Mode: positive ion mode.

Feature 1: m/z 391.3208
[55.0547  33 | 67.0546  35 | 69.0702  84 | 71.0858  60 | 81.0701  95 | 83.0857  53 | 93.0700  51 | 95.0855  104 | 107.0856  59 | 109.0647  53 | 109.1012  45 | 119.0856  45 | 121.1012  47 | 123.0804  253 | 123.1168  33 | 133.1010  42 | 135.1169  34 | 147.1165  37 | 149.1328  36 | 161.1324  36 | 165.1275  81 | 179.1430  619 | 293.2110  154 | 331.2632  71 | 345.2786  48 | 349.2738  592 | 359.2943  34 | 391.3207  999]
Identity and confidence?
Best ion formula, uncertain: C25H43O3+. RT 8.6 min.
Peak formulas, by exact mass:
m/z 55.0547 C4H7+
m/z 67.0546 C5H7+
m/z 69.0702 C5H9+
m/z 71.0858 C5H11+
m/z 81.0701 C6H9+
m/z 83.0857 C6H11+
m/z 93.0700 C7H9+
m/z 95.0855 C7H11+
m/z 107.0856 C8H11+
m/z 109.0647 C7H9O+
m/z 109.1012 C8H13+
m/z 119.0856 C9H11+
m/z 121.1012 C9H13+
m/z 123.0804 C8H11O+
m/z 123.1168 C9H15+
m/z 133.1010 C10H13+
m/z 135.1169 C10H15+
m/z 147.1165 C11H15+
m/z 149.1328 C11H17+
m/z 161.1324 C12H17+
m/z 165.1275 C11H17O+
m/z 179.1430 C12H19O+
m/z 293.2110 C18H29O3+
m/z 331.2632 C22H35O2+
m/z 345.2786 C23H37O2+
m/z 349.2738 C22H37O3+
m/z 359.2943 C24H39O2+
m/z 391.3207 C25H43O3+ precursor

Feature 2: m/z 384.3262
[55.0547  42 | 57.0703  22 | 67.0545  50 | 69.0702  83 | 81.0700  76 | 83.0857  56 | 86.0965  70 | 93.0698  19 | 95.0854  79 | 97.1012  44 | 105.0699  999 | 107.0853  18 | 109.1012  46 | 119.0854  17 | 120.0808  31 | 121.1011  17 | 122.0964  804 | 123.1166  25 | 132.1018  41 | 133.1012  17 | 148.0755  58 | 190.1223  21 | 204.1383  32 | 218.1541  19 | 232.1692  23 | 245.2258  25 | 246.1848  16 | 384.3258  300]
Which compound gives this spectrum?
Ion C26H42NO+, likely [M+H]+ of C26H41NO; structure open. RT 8.5 min.
Peak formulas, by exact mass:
m/z 55.0547 C4H7+
m/z 67.0545 C5H7+
m/z 69.0702 C5H9+
m/z 81.0700 C6H9+
m/z 83.0857 C6H11+
m/z 86.0965 C5H12N+
m/z 95.0854 C7H11+
m/z 97.1012 C7H13+
m/z 105.0699 C8H9+
m/z 109.1012 C8H13+
m/z 122.0964 C8H12N+
m/z 148.0755 C9H10NO+
m/z 384.3258 C26H42NO+ precursor

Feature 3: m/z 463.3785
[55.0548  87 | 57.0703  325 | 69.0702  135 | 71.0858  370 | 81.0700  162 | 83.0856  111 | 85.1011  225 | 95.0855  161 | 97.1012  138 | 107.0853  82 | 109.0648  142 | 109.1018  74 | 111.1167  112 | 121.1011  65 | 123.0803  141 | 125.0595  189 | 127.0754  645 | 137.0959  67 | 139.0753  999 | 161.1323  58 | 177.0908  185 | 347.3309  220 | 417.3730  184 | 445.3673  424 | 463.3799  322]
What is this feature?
The ion is C29H51O4+. RT 9.2 min.
Peak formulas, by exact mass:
m/z 55.0548 C4H7+
m/z 57.0703 C4H9+
m/z 69.0702 C5H9+
m/z 71.0858 C5H11+
m/z 81.0700 C6H9+
m/z 83.0856 C6H11+
m/z 85.1011 C6H13+
m/z 95.0855 C7H11+
m/z 97.1012 C7H13+
m/z 107.0853 C8H11+
m/z 109.0648 C7H9O+
m/z 109.1018 C8H13+
m/z 111.1167 C8H15+
m/z 121.1011 C9H13+
m/z 123.0803 C8H11O+
m/z 125.0595 C7H9O2+
m/z 127.0754 C7H11O2+
m/z 137.0959 C9H13O+
m/z 139.0753 C8H11O2+
m/z 161.1323 C12H17+
m/z 177.0908 C11H13O2+
m/z 347.3309 C24H43O+
m/z 417.3730 C28H49O2+
m/z 445.3673 C29H49O3+
m/z 463.3799 C29H51O4+ precursor

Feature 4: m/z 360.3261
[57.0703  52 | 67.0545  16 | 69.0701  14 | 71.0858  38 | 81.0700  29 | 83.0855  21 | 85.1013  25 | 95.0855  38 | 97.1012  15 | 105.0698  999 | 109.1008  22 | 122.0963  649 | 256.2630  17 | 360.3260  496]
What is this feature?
Ion C24H42NO+, likely [M+H]+ of C24H41NO; structure open. RT 8.7 min.
Possible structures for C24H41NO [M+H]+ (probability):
0.30 C16 0 N-Acyl 2-phenylethylamine, CCCCCCCCCCCCCCCC(=O)NCCc1ccccc1
0.70 something else
Peak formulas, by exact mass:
m/z 57.0703 C4H9+
m/z 105.0698 C8H9+
m/z 122.0963 C8H12N+
m/z 360.3260 C24H42NO+ precursor

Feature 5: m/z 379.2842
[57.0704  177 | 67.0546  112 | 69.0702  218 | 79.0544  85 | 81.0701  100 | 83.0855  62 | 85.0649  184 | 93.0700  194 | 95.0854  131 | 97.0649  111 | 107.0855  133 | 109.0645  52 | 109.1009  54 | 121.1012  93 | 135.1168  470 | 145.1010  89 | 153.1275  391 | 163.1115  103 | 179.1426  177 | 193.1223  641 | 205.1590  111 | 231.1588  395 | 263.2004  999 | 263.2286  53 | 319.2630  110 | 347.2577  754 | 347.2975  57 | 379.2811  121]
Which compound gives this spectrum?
The ion is C23H39O4+. RT 8.7 min.
Peak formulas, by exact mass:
m/z 57.0704 C4H9+
m/z 67.0546 C5H7+
m/z 69.0702 C5H9+
m/z 79.0544 C6H7+
m/z 81.0701 C6H9+
m/z 83.0855 C6H11+
m/z 85.0649 C5H9O+
m/z 93.0700 C7H9+
m/z 95.0854 C7H11+
m/z 97.0649 C6H9O+
m/z 107.0855 C8H11+
m/z 109.0645 C7H9O+
m/z 109.1009 C8H13+
m/z 121.1012 C9H13+
m/z 135.1168 C10H15+
m/z 145.1010 C11H13+
m/z 153.1275 C10H17O+
m/z 163.1115 C11H15O+
m/z 179.1426 C12H19O+
m/z 193.1223 C12H17O2+
m/z 205.1590 C14H21O+
m/z 231.1588 C12H23O4+
m/z 263.2004 C17H27O2+
m/z 319.2630 C21H35O2+
m/z 347.2577 C22H35O3+
m/z 379.2811 C23H39O4+ precursor

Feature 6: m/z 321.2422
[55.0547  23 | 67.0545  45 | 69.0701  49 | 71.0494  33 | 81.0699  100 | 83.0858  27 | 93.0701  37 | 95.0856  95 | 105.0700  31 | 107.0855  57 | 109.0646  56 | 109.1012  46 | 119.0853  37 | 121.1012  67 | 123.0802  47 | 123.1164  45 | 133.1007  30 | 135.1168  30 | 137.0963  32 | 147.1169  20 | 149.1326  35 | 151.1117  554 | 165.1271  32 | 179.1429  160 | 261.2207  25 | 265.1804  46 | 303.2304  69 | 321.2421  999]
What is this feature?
The ion is C20H33O3+. RT 8.5 min.
Peak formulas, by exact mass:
m/z 55.0547 C4H7+
m/z 67.0545 C5H7+
m/z 69.0701 C5H9+
m/z 71.0494 C4H7O+
m/z 81.0699 C6H9+
m/z 83.0858 C6H11+
m/z 93.0701 C7H9+
m/z 95.0856 C7H11+
m/z 105.0700 C8H9+
m/z 107.0855 C8H11+
m/z 109.0646 C7H9O+
m/z 109.1012 C8H13+
m/z 119.0853 C9H11+
m/z 121.1012 C9H13+
m/z 123.0802 C8H11O+
m/z 123.1164 C9H15+
m/z 133.1007 C10H13+
m/z 135.1168 C10H15+
m/z 137.0963 C9H13O+
m/z 149.1326 C11H17+
m/z 151.1117 C10H15O+
m/z 165.1271 C11H17O+
m/z 179.1429 C12H19O+
m/z 261.2207 C18H29O+
m/z 265.1804 C16H25O3+
m/z 321.2421 C20H33O3+ precursor

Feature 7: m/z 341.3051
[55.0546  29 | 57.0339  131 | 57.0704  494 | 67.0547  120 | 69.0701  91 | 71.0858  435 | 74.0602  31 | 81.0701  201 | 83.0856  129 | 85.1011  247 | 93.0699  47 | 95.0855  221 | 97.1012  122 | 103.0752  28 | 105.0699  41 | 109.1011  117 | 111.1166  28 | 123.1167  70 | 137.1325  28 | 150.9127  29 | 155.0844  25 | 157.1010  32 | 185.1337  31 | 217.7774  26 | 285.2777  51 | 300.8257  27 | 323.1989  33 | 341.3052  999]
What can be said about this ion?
The ion is C21H41O3+. RT 8.5 min.
Peak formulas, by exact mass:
m/z 55.0546 C4H7+
m/z 57.0339 C3H5O+
m/z 57.0704 C4H9+
m/z 67.0547 C5H7+
m/z 69.0701 C5H9+
m/z 71.0858 C5H11+
m/z 81.0701 C6H9+
m/z 83.0856 C6H11+
m/z 85.1011 C6H13+
m/z 93.0699 C7H9+
m/z 95.0855 C7H11+
m/z 97.1012 C7H13+
m/z 103.0752 C5H11O2+
m/z 105.0699 C8H9+
m/z 109.1011 C8H13+
m/z 111.1166 C8H15+
m/z 123.1167 C9H15+
m/z 137.1325 C10H17+
m/z 341.3052 C21H41O3+ precursor

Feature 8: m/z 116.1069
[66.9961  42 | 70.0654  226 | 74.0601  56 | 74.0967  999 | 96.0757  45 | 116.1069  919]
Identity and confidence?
The ion is C6H14NO+. RT 10.5 min.
Peak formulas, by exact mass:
m/z 70.0654 C4H8N+
m/z 74.0601 C3H8NO+
m/z 74.0967 C4H12N+
m/z 116.1069 C6H14NO+ precursor

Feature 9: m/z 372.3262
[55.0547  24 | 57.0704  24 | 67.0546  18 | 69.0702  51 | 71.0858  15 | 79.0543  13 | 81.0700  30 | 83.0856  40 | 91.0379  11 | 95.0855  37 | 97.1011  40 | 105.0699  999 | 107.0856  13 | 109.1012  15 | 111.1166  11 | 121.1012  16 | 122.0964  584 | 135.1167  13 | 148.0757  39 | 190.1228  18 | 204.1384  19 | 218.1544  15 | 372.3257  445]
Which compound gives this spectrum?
Ion C25H42NO+, likely [M+H]+ of C25H41NO; structure open. RT 8.6 min.
Peak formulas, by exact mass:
m/z 69.0702 C5H9+
m/z 83.0856 C6H11+
m/z 97.1011 C7H13+
m/z 105.0699 C8H9+
m/z 122.0964 C8H12N+
m/z 372.3257 C25H42NO+ precursor

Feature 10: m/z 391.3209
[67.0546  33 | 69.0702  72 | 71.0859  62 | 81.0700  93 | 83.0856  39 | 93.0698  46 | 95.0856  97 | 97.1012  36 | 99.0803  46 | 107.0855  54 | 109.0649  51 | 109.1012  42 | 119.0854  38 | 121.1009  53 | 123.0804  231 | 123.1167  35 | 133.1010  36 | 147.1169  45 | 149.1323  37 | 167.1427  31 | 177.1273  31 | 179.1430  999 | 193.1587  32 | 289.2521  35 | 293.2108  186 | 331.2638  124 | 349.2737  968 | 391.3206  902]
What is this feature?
Best ion formula, uncertain: C25H43O3+. RT 9.3 min.
Peak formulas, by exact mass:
m/z 69.0702 C5H9+
m/z 71.0859 C5H11+
m/z 81.0700 C6H9+
m/z 93.0698 C7H9+
m/z 95.0856 C7H11+
m/z 99.0803 C6H11O+
m/z 107.0855 C8H11+
m/z 109.0649 C7H9O+
m/z 109.1012 C8H13+
m/z 121.1009 C9H13+
m/z 123.0804 C8H11O+
m/z 147.1169 C11H15+
m/z 179.1430 C12H19O+
m/z 293.2108 C18H29O3+
m/z 331.2638 C22H35O2+
m/z 349.2737 C22H37O3+
m/z 391.3206 C25H43O3+ precursor

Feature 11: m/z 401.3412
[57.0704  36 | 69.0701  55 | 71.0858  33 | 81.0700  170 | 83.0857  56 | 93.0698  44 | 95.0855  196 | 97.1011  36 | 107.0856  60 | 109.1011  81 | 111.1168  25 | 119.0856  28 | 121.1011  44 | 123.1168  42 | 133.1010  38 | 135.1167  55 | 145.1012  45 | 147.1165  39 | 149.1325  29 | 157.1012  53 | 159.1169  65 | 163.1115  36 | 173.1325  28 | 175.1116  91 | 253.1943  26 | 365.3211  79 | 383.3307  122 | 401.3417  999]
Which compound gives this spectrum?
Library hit: 7-Oxocholesterol; C27H44O2; [M+H]+; CC(C)CCCC(C)C1CCC2C3C(=O)C=C4CC(O)CCC4(C)C3CCC12C. RT 8.9 min.
Peak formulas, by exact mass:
m/z 57.0704 C4H9+
m/z 69.0701 C5H9+
m/z 81.0700 C6H9+
m/z 83.0857 C6H11+
m/z 93.0698 C7H9+
m/z 95.0855 C7H11+
m/z 107.0856 C8H11+
m/z 109.1011 C8H13+
m/z 119.0856 C9H11+
m/z 121.1011 C9H13+
m/z 123.1168 C9H15+
m/z 133.1010 C10H13+
m/z 135.1167 C10H15+
m/z 145.1012 C11H13+
m/z 147.1165 C11H15+
m/z 149.1325 C11H17+
m/z 157.1012 C12H13+
m/z 159.1169 C12H15+
m/z 163.1115 C11H15O+
m/z 173.1325 C13H17+
m/z 175.1116 C12H15O+
m/z 365.3211 C27H41+
m/z 383.3307 C27H43O+
m/z 401.3417 C27H45O2+ precursor

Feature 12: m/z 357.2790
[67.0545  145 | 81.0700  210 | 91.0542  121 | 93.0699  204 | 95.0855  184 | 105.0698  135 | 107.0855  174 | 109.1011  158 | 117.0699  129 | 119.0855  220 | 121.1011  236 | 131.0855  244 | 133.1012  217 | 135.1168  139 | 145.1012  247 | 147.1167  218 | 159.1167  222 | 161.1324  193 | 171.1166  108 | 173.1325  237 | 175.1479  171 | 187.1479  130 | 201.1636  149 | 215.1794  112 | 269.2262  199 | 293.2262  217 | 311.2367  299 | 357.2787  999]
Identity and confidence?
The ion is C24H37O2+. RT 8.8 min.
Peak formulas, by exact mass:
m/z 67.0545 C5H7+
m/z 81.0700 C6H9+
m/z 91.0542 C7H7+
m/z 93.0699 C7H9+
m/z 95.0855 C7H11+
m/z 105.0698 C8H9+
m/z 107.0855 C8H11+
m/z 109.1011 C8H13+
m/z 117.0699 C9H9+
m/z 119.0855 C9H11+
m/z 121.1011 C9H13+
m/z 131.0855 C10H11+
m/z 133.1012 C10H13+
m/z 135.1168 C10H15+
m/z 145.1012 C11H13+
m/z 147.1167 C11H15+
m/z 159.1167 C12H15+
m/z 161.1324 C12H17+
m/z 171.1166 C13H15+
m/z 173.1325 C13H17+
m/z 175.1479 C13H19+
m/z 187.1479 C14H19+
m/z 201.1636 C15H21+
m/z 215.1794 C16H23+
m/z 269.2262 C20H29+
m/z 293.2262 C22H29+
m/z 311.2367 C22H31O+
m/z 357.2787 C24H37O2+ precursor

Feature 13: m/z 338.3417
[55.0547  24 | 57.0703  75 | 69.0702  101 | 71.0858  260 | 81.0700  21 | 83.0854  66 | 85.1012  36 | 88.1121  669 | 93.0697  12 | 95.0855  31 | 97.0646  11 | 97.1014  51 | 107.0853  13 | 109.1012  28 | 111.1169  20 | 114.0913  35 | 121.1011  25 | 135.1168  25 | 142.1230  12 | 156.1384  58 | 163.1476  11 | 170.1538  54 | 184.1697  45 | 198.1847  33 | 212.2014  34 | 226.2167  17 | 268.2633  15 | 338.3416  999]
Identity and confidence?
Ion C22H44NO+, likely [M+H]+ of C22H43NO; structure open. Class: Fatty Acyls. RT 8.7 min.
Possible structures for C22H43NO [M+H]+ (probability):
0.17 CCCCC=CCCCCCCCCCCC(=O)NCCCCC (in silico)
0.83 something else
Peak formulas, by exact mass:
m/z 57.0703 C4H9+
m/z 69.0702 C5H9+
m/z 71.0858 C5H11+
m/z 83.0854 C6H11+
m/z 85.1012 C6H13+
m/z 88.1121 C5H14N+
m/z 95.0855 C7H11+
m/z 97.1014 C7H13+
m/z 109.1012 C8H13+
m/z 114.0913 C6H12NO+
m/z 156.1384 C9H18NO+
m/z 170.1538 C10H20NO+
m/z 184.1697 C11H22NO+
m/z 198.1847 C12H24NO+
m/z 212.2014 C13H26NO+
m/z 338.3416 C22H44NO+ precursor

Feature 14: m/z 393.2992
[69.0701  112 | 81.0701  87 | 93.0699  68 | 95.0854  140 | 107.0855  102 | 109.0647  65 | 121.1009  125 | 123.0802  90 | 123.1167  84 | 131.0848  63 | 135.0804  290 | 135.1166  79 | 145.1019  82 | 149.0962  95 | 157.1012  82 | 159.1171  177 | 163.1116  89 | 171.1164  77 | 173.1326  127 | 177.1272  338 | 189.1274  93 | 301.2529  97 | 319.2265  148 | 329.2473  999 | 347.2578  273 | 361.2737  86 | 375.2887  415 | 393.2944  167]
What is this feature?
The ion is C24H41O4+. RT 8.7 min.
Peak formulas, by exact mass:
m/z 69.0701 C5H9+
m/z 81.0701 C6H9+
m/z 93.0699 C7H9+
m/z 95.0854 C7H11+
m/z 107.0855 C8H11+
m/z 109.0647 C7H9O+
m/z 121.1009 C9H13+
m/z 123.0802 C8H11O+
m/z 123.1167 C9H15+
m/z 131.0848 C10H11+
m/z 135.0804 C9H11O+
m/z 135.1166 C10H15+
m/z 145.1019 C11H13+
m/z 149.0962 C10H13O+
m/z 157.1012 C12H13+
m/z 159.1171 C12H15+
m/z 163.1116 C11H15O+
m/z 171.1164 C13H15+
m/z 173.1326 C13H17+
m/z 177.1272 C12H17O+
m/z 189.1274 C13H17O+
m/z 301.2529 C21H33O+
m/z 319.2265 C20H31O3+
m/z 329.2473 C22H33O2+
m/z 347.2578 C22H35O3+
m/z 361.2737 C23H37O3+
m/z 375.2887 C24H39O3+

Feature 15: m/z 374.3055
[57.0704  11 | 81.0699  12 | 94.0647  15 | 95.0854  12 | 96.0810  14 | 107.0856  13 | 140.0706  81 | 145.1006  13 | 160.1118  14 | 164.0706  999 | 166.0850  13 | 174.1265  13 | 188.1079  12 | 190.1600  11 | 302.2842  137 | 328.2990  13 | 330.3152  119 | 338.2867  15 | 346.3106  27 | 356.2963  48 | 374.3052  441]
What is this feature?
The ion is C24H40NO2+. RT 9.3 min.
Peak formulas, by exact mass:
m/z 140.0706 C7H10NO2+
m/z 164.0706 C9H10NO2+
m/z 302.2842 C21H36N+
m/z 330.3152 C23H40N+
m/z 374.3052 C24H40NO2+ precursor

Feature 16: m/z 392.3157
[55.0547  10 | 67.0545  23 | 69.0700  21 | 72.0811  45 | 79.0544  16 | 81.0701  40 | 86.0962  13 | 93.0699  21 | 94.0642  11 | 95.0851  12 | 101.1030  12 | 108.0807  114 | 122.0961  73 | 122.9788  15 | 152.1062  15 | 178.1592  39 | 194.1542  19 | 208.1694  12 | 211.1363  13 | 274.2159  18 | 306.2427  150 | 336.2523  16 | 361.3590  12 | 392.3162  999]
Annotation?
The ion is C24H42NO3+. RT 8.7 min.
Peak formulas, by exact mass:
m/z 55.0547 C4H7+
m/z 67.0545 C5H7+
m/z 69.0700 C5H9+
m/z 72.0811 C4H10N+
m/z 79.0544 C6H7+
m/z 81.0701 C6H9+
m/z 86.0962 C5H12N+
m/z 93.0699 C7H9+
m/z 94.0642 C6H8N+
m/z 95.0851 C7H11+
m/z 108.0807 C7H10N+
m/z 122.0961 C8H12N+
m/z 152.1062 C9H14NO+
m/z 178.1592 C12H20N+
m/z 194.1542 C12H20NO+
m/z 208.1694 C13H22NO+
m/z 274.2159 C18H28NO+
m/z 306.2427 C19H32NO2+
m/z 336.2523 C20H34NO3+
m/z 392.3162 C24H42NO3+ precursor

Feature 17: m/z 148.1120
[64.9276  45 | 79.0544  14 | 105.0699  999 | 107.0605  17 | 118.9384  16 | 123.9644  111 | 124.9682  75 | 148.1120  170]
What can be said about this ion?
The ion is C10H14N+. RT 9.3 min.
Peak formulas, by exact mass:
m/z 105.0699 C8H9+
m/z 148.1120 C10H14N+ precursor

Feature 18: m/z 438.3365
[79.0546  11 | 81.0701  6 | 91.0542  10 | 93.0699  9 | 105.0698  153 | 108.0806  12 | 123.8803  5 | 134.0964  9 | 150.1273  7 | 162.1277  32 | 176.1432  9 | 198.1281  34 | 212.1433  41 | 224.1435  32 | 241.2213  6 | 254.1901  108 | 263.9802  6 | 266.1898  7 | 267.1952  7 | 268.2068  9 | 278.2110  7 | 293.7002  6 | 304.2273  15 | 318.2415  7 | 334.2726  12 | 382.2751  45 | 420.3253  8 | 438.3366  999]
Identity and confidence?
Best ion formula, uncertain: C29H44NO2+. RT 8.7 min.
Peak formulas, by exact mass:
m/z 79.0546 C6H7+
m/z 91.0542 C7H7+
m/z 93.0699 C7H9+
m/z 105.0698 C8H9+
m/z 108.0806 C7H10N+
m/z 134.0964 C9H12N+
m/z 150.1273 C10H16N+
m/z 162.1277 C11H16N+
m/z 176.1432 C12H18N+
m/z 198.1281 C14H16N+
m/z 212.1433 C15H18N+
m/z 224.1435 C16H18N+
m/z 254.1901 C18H24N+
m/z 266.1898 C19H24N+
m/z 268.2068 C19H26N+
m/z 278.2110 C17H28NO2+
m/z 304.2273 C19H30NO2+
m/z 382.2751 C25H36NO2+
m/z 420.3253 C29H42NO+
m/z 438.3366 C29H44NO2+ precursor

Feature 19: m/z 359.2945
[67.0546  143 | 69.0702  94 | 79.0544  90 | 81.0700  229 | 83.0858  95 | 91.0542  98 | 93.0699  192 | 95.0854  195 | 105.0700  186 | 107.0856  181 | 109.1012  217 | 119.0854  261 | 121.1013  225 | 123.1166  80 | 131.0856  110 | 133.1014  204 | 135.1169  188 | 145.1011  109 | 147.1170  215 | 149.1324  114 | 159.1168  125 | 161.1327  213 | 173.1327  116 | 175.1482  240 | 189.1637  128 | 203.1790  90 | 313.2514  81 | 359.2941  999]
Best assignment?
The ion is C24H39O2+. RT 9.1 min.
Peak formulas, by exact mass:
m/z 67.0546 C5H7+
m/z 69.0702 C5H9+
m/z 79.0544 C6H7+
m/z 81.0700 C6H9+
m/z 83.0858 C6H11+
m/z 91.0542 C7H7+
m/z 93.0699 C7H9+
m/z 95.0854 C7H11+
m/z 105.0700 C8H9+
m/z 107.0856 C8H11+
m/z 109.1012 C8H13+
m/z 119.0854 C9H11+
m/z 121.1013 C9H13+
m/z 123.1166 C9H15+
m/z 131.0856 C10H11+
m/z 133.1014 C10H13+
m/z 135.1169 C10H15+
m/z 145.1011 C11H13+
m/z 147.1170 C11H15+
m/z 149.1324 C11H17+
m/z 159.1168 C12H15+
m/z 161.1327 C12H17+
m/z 173.1327 C13H17+
m/z 175.1482 C13H19+
m/z 189.1637 C14H21+
m/z 203.1790 C15H23+
m/z 359.2941 C24H39O2+ precursor

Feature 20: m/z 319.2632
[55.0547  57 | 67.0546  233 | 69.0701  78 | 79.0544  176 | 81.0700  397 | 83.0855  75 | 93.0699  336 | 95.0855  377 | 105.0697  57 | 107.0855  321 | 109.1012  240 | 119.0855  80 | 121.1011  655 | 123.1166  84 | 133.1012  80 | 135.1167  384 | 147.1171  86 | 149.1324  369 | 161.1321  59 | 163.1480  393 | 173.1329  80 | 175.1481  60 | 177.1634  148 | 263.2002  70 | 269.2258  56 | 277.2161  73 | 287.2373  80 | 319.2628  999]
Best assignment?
The ion is C21H35O2+. RT 8.7 min.
Peak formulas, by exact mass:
m/z 55.0547 C4H7+
m/z 67.0546 C5H7+
m/z 69.0701 C5H9+
m/z 79.0544 C6H7+
m/z 81.0700 C6H9+
m/z 83.0855 C6H11+
m/z 93.0699 C7H9+
m/z 95.0855 C7H11+
m/z 105.0697 C8H9+
m/z 107.0855 C8H11+
m/z 109.1012 C8H13+
m/z 119.0855 C9H11+
m/z 121.1011 C9H13+
m/z 123.1166 C9H15+
m/z 133.1012 C10H13+
m/z 135.1167 C10H15+
m/z 147.1171 C11H15+
m/z 149.1324 C11H17+
m/z 161.1321 C12H17+
m/z 163.1480 C12H19+
m/z 173.1329 C13H17+
m/z 175.1481 C13H19+
m/z 177.1634 C13H21+
m/z 263.2002 C17H27O2+
m/z 269.2258 C20H29+
m/z 277.2161 C18H29O2+
m/z 287.2373 C20H31O+
m/z 319.2628 C21H35O2+ precursor

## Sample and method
Source given for the study: environmental samples
MS platform: Q Exactive
Method: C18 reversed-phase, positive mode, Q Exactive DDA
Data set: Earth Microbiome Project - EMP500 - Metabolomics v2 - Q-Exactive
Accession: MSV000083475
